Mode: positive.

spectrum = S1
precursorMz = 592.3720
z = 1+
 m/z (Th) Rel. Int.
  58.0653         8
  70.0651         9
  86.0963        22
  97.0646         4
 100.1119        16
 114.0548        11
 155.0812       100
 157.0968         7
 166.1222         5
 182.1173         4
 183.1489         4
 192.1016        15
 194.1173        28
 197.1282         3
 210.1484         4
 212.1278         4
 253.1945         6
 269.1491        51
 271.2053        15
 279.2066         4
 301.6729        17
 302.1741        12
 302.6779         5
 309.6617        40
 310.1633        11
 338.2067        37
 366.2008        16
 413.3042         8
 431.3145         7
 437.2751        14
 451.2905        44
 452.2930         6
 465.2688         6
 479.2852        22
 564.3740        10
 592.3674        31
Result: Likely formula C30H49N5O7 ([M+H]+, ion C30H50N5O7+). tR 313 s.
Annotated peaks: m/z 592.3674 C30H50N5O7+ (precursor); m/z 564.3740 C29H50N5O6+ loss of CO; m/z 479.2852 C24H39N4O6+ loss of C6H11NO; m/z 465.2688 C23H37N4O6+ loss of C7H13NO; m/z 451.2905 C23H39N4O5+ loss of C7H11NO2; m/z 437.2751 C22H37N4O5+ loss of C8H13NO2; m/z 431.3145 C27H43O4+ loss of C3H7N5O3; m/z 413.3042 C27H41O3+ loss of C3H9N5O4; m/z 366.2008 C18H28N3O5+; m/z 338.2067 C17H28N3O4+; m/z 302.1741 C18H24NO3+; m/z 271.2053 C19H27O+; m/z 269.1491 C13H21N2O4+; m/z 253.1945 C19H25+; m/z 210.1484 C12H20NO2+; m/z 194.1173 C11H16NO2+; m/z 192.1016 C11H14NO2+; m/z 183.1489 C10H19N2O+; m/z 166.1222 C10H16NO+; m/z 157.0968 C7H13N2O2+; m/z 155.0812 C7H11N2O2+; m/z 114.0548 C5H8NO2+; m/z 100.1119 C6H14N+; m/z 86.0963 C5H12N+; m/z 70.0651 C4H8N+; m/z 58.0653 C3H8N+

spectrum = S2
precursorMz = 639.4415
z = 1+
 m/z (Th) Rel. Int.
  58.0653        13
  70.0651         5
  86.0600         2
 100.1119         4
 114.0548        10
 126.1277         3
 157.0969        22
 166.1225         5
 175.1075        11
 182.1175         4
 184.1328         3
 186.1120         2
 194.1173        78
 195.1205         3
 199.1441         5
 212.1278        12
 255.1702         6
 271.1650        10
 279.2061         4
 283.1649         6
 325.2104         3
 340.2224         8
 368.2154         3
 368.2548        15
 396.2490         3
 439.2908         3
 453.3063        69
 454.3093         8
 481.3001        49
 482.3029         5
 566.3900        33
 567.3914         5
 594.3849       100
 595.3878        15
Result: Tentative composition C32H59N6O7+. tR 324 s.
Annotated peaks: m/z 594.3849 C30H52N5O7+ loss of C2H7N; m/z 566.3900 C29H52N5O6+ loss of C3H7NO; m/z 481.3001 C24H41N4O6+ loss of C8H18N2O; m/z 453.3063 C23H41N4O5+ loss of C9H18N2O2; m/z 368.2548 C19H34N3O4+; m/z 340.2224 C17H30N3O4+; m/z 283.1649 C14H23N2O4+; m/z 279.2061 C16H27N2O2+; m/z 271.1650 C13H23N2O4+; m/z 255.1702 C13H23N2O3+; m/z 212.1278 C11H18NO3+; m/z 199.1441 C10H19N2O2+; m/z 194.1173 C11H16NO2+; m/z 175.1075 C7H15N2O3+; m/z 166.1225 C10H16NO+; m/z 157.0969 C7H13N2O2+; m/z 114.0548 C5H8NO2+; m/z 100.1119 C6H14N+; m/z 70.0651 C4H8N+; m/z 58.0653 C3H8N+

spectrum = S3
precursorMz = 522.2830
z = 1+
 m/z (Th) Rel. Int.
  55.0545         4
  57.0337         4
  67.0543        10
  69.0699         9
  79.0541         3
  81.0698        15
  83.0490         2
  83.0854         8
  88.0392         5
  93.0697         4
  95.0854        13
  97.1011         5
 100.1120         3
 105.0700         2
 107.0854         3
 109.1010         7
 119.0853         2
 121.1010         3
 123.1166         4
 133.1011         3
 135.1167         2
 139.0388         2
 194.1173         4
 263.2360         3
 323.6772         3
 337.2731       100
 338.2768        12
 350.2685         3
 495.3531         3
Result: Ion formula C24H45NO9P+; adduct and structure open. Likely class: Glycerophospholipids. tR 360 s.
Annotated peaks: m/z 337.2731 C21H37O3+ loss of C3H8NO6P; m/z 194.1173 C11H16NO2+; m/z 109.1010 C8H13+; m/z 97.1011 C7H13+; m/z 95.0854 C7H11+; m/z 88.0392 C3H6NO2+; m/z 83.0854 C6H11+; m/z 81.0698 C6H9+; m/z 69.0699 C5H9+; m/z 67.0543 C5H7+

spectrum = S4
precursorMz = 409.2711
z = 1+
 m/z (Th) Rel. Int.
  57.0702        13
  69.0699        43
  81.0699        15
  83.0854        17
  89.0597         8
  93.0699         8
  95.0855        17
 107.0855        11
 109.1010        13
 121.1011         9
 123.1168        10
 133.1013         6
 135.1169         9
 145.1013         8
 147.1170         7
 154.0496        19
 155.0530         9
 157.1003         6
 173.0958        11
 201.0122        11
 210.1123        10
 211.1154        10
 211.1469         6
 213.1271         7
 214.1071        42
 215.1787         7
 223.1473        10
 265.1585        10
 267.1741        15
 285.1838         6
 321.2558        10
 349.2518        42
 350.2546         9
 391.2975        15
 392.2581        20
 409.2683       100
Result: Ion formula C25H38NaO3+; adduct and structure open. Likely class: Prenol lipids. This ion alone may not settle the call. tR 438 s.
Annotated peaks: m/z 409.2683 C25H38NaO3+ (precursor); m/z 349.2518 C25H33O+ loss of H5NaO2; m/z 285.1838 C19H25O2+ loss of C6H13NaO; m/z 267.1741 C19H23O+ loss of C6H15NaO2; m/z 223.1473 C17H19+ loss of C8H19NaO3; m/z 215.1787 C16H23+ loss of C9H15NaO3; m/z 213.1271 C15H17O+ loss of C10H21NaO2; m/z 211.1469 C16H19+ loss of C9H19NaO3; m/z 173.0958 C12H13O+; m/z 157.1003 C12H13+; m/z 147.1170 C11H15+; m/z 145.1013 C11H13+; m/z 135.1169 C10H15+; m/z 133.1013 C10H13+; m/z 123.1168 C9H15+; m/z 121.1011 C9H13+; m/z 109.1010 C8H13+; m/z 107.0855 C8H11+; m/z 95.0855 C7H11+; m/z 93.0699 C7H9+; m/z 83.0854 C6H11+; m/z 81.0699 C6H9+; m/z 69.0699 C5H9+; m/z 57.0702 C4H9+

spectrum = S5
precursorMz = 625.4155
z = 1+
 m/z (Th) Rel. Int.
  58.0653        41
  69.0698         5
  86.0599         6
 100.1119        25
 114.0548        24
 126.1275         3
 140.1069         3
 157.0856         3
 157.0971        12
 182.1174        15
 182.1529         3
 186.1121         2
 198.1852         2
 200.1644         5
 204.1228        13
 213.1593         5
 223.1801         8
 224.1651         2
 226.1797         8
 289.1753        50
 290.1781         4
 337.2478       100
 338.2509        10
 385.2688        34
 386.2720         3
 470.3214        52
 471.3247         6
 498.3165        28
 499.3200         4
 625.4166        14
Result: Likely formula C32H56N4O8 ([M+H]+, ion C32H57N4O8+). Likely class: Peptidomimetics. tR 445 s.
Annotated peaks: m/z 625.4166 C32H57N4O8+ (precursor); m/z 498.3165 C25H44N3O7+ loss of C7H13NO; m/z 470.3214 C24H44N3O6+ loss of C8H13NO2; m/z 385.2688 C20H37N2O5+; m/z 337.2478 C19H33N2O3+; m/z 289.1753 C13H25N2O5+; m/z 226.1797 C13H24NO2+; m/z 223.1801 C13H23N2O+; m/z 213.1593 C11H21N2O2+; m/z 204.1228 C9H18NO4+; m/z 200.1644 C11H22NO2+; m/z 182.1174 C10H16NO2+; m/z 157.0971 C7H13N2O2+; m/z 114.0548 C5H8NO2+; m/z 100.1119 C6H14N+; m/z 86.0599 C4H8NO+; m/z 69.0698 C5H9+; m/z 58.0653 C3H8N+

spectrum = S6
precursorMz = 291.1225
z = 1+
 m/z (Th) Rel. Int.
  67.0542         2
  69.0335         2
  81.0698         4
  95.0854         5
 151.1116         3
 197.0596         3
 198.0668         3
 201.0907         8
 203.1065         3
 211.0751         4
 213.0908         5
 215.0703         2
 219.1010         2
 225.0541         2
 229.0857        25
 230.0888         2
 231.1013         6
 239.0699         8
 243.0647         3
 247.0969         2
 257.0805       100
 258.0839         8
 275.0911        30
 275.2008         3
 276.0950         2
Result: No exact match. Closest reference: (R)Semivioxanthin, COc1cc(O)c2c(O)c3c(cc2c1)CC(C)OC3=O ([M+H]+ 275.0914), shifted by +16.0313 (+CH4). Likely C16H18O5, observed as [M+H]+. The formula is firmer than the structure. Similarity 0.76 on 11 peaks. tR 448 s.
Annotated peaks: m/z 275.0911 C15H15O5+ loss of CH4; m/z 257.0805 C15H13O4+ loss of CH6O; m/z 247.0969 C14H15O4+ loss of C2H4O; m/z 239.0699 C15H11O3+ loss of CH8O2; m/z 229.0857 C14H13O3+ loss of C2H6O2; m/z 225.0541 C14H9O3+ loss of C2H10O2; m/z 213.0908 C14H13O2+ loss of C2H6O3; m/z 211.0751 C14H11O2+ loss of C2H8O3; m/z 201.0907 C13H13O2+ loss of C3H6O3; m/z 197.0596 C13H9O2+ loss of C3H10O3

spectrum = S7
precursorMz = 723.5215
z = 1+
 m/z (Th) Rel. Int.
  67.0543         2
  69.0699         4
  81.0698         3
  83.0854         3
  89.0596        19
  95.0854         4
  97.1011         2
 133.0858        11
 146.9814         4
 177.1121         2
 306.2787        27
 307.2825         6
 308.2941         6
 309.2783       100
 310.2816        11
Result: Ion formula C38H75O12+; adduct and structure open. Likely class: Fatty Acyls. tR 506 s.
Annotated peaks: m/z 309.2783 C20H37O2+; m/z 133.0858 C6H13O3+; m/z 89.0596 C4H9O2+; m/z 69.0699 C5H9+

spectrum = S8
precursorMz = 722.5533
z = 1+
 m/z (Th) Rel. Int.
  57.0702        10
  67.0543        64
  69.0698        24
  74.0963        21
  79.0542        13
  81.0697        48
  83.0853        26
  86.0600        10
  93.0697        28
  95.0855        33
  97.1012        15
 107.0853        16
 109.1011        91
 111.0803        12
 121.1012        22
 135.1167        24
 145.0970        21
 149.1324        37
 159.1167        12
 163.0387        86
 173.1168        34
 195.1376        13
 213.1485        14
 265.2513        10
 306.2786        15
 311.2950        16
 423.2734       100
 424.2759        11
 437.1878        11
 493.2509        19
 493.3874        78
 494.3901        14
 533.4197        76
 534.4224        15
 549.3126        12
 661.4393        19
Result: Ion formula C42H76NO8+; adduct and structure open. Likely class: Glycerolipids. tR 610 s.
Annotated peaks: m/z 533.4197 C33H57O5+ loss of C9H19NO3; m/z 493.3874 C30H53O5+; m/z 423.2734 C24H39O6+; m/z 311.2950 C20H39O2+; m/z 306.2786 C20H36NO+; m/z 265.2513 C18H33O+; m/z 213.1485 C12H21O3+; m/z 195.1376 C12H19O2+; m/z 173.1168 C9H17O3+; m/z 163.0387 C9H7O3+; m/z 159.1167 C12H15+; m/z 149.1324 C11H17+; m/z 135.1167 C10H15+; m/z 121.1012 C9H13+; m/z 111.0803 C7H11O+; m/z 109.1011 C8H13+; m/z 107.0853 C8H11+; m/z 97.1012 C7H13+; m/z 95.0855 C7H11+; m/z 93.0697 C7H9+; m/z 83.0853 C6H11+; m/z 81.0697 C6H9+; m/z 79.0542 C6H7+; m/z 69.0698 C5H9+; m/z 67.0543 C5H7+; m/z 57.0702 C4H9+

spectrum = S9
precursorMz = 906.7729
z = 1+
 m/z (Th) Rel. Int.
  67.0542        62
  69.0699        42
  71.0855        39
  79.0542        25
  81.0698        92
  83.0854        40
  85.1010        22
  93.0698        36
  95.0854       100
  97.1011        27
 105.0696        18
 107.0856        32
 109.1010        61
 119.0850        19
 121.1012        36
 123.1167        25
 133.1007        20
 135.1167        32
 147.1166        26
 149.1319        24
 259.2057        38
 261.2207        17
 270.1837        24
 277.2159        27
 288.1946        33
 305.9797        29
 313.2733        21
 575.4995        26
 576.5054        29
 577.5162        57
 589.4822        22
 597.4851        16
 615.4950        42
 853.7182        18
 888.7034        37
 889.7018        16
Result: Ion formula C55H104NO8+; adduct and structure open. Likely class: Glycerolipids. tR 721 s.
Annotated peaks: m/z 589.4822 C37H65O5+; m/z 577.5162 C37H69O4+; m/z 313.2733 C19H37O3+; m/z 288.1946 C18H26NO2+; m/z 277.2159 C18H29O2+; m/z 261.2207 C18H29O+; m/z 259.2057 C18H27O+; m/z 149.1319 C11H17+; m/z 147.1166 C11H15+; m/z 135.1167 C10H15+; m/z 133.1007 C10H13+; m/z 123.1167 C9H15+; m/z 121.1012 C9H13+; m/z 119.0850 C9H11+; m/z 109.1010 C8H13+; m/z 107.0856 C8H11+; m/z 105.0696 C8H9+; m/z 97.1011 C7H13+; m/z 95.0854 C7H11+; m/z 93.0698 C7H9+; m/z 85.1010 C6H13+; m/z 83.0854 C6H11+; m/z 81.0698 C6H9+; m/z 79.0542 C6H7+; m/z 71.0855 C5H11+; m/z 69.0699 C5H9+; m/z 67.0542 C5H7+

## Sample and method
Organism or sample type: Alternaria
Instrument: Q Exactive
Sample metadata: time: 3 weeks; method: C18 reverse phase, positive ESI, Q Exactive; material: fungal culture extract; extract: ethyl acetate
Dataset: Chemical and Genetic Fungal Diversity
Repository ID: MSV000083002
